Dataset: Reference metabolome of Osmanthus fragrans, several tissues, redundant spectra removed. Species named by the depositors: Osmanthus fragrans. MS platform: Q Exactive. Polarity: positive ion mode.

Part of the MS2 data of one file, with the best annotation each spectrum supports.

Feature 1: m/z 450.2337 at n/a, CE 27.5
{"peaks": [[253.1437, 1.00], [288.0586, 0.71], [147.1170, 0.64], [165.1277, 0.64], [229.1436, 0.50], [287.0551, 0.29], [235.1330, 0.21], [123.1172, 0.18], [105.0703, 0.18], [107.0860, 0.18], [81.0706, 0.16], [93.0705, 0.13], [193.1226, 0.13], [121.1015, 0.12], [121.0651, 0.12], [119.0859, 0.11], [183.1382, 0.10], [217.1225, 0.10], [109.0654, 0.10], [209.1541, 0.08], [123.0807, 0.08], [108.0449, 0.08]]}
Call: C20H36NO10+; most likely C20H32O10 as [M+NH4]+. No structure assigned.
Peaks: m/z 253.1437 C14H21O4+ | m/z 235.1330 C14H19O3+ | m/z 229.1436 C12H21O4+ | m/z 217.1225 C14H17O2+ | m/z 209.1541 C13H21O2+ | m/z 193.1226 C12H17O2+ | m/z 183.1382 C11H19O2+ | m/z 165.1277 C11H17O+ | m/z 147.1170 C11H15+ | m/z 123.1172 C9H15+ | m/z 123.0807 C8H11O+ | m/z 121.1015 C9H13+ | m/z 121.0651 C8H9O+ | m/z 119.0859 C9H11+ | m/z 109.0654 C7H9O+ | m/z 107.0860 C8H11+ | m/z 105.0703 C8H9+ | m/z 93.0705 C7H9+ | m/z 81.0706 C6H9+

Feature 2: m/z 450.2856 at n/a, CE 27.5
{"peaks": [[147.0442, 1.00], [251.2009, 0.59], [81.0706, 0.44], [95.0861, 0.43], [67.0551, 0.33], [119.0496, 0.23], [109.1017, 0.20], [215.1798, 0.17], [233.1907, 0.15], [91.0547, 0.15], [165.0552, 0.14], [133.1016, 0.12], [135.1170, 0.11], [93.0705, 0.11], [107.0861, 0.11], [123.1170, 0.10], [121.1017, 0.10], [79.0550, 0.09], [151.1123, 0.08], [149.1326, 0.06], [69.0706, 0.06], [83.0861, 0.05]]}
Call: C25H40NO6+; most likely C25H36O6 as [M+NH4]+. No structure assigned.
Peaks: m/z 251.2009 C16H27O2+ | m/z 233.1907 C16H25O+ | m/z 215.1798 C16H23+ | m/z 165.0552 C9H9O3+ | m/z 151.1123 C10H15O+ | m/z 149.1326 C11H17+ | m/z 147.0442 C9H7O2+ | m/z 135.1170 C10H15+ | m/z 133.1016 C10H13+ | m/z 123.1170 C9H15+ | m/z 121.1017 C9H13+ | m/z 119.0496 C8H7O+ | m/z 109.1017 C8H13+ | m/z 107.0861 C8H11+ | m/z 95.0861 C7H11+ | m/z 93.0705 C7H9+ | m/z 91.0547 C7H7+ | m/z 83.0861 C6H11+ | m/z 81.0706 C6H9+ | m/z 79.0550 C6H7+ | m/z 69.0706 C5H9+ | m/z 67.0551 C5H7+

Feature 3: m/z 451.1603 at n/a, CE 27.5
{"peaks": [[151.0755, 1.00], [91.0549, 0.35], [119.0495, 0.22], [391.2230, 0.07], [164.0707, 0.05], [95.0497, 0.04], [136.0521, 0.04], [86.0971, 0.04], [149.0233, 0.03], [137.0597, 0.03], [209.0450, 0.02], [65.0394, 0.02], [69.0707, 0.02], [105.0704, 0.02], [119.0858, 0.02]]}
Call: Composition C22H27O10+; not identified further.
Peaks: m/z 151.0755 C9H11O2+ | m/z 119.0495 C8H7O+ | m/z 91.0549 C7H7+

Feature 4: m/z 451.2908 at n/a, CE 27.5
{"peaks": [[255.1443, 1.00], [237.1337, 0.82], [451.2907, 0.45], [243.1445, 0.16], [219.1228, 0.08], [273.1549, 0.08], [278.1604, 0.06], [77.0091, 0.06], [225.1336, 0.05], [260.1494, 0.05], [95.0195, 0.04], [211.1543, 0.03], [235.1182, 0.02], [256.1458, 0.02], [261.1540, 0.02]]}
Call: Unknown.

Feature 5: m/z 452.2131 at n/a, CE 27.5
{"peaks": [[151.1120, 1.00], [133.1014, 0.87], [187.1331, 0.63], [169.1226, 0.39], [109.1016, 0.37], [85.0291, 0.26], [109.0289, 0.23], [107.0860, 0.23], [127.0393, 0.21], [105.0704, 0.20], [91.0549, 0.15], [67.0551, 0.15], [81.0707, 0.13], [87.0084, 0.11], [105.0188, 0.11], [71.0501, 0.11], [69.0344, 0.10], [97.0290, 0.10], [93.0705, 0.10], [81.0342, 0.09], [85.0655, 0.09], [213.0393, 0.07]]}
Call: C19H34NO11+; most likely C19H30O11 as [M+NH4]+. No structure assigned.
Peaks: m/z 213.0393 C9H9O6+ | m/z 187.1331 C10H19O3+ | m/z 169.1226 C10H17O2+ | m/z 151.1120 C10H15O+ | m/z 133.1014 C10H13+ | m/z 127.0393 C6H7O3+ | m/z 109.1016 C8H13+ | m/z 109.0289 C6H5O2+ | m/z 107.0860 C8H11+ | m/z 105.0704 C8H9+ | m/z 105.0188 C3H5O4+ | m/z 97.0290 C5H5O2+ | m/z 93.0705 C7H9+ | m/z 91.0549 C7H7+ | m/z 87.0084 C3H3O3+ | m/z 85.0655 C5H9O+ | m/z 85.0291 C4H5O2+ | m/z 81.0707 C6H9+ | m/z 81.0342 C5H5O+ | m/z 71.0501 C4H7O+ | m/z 69.0344 C4H5O+ | m/z 67.0551 C5H7+
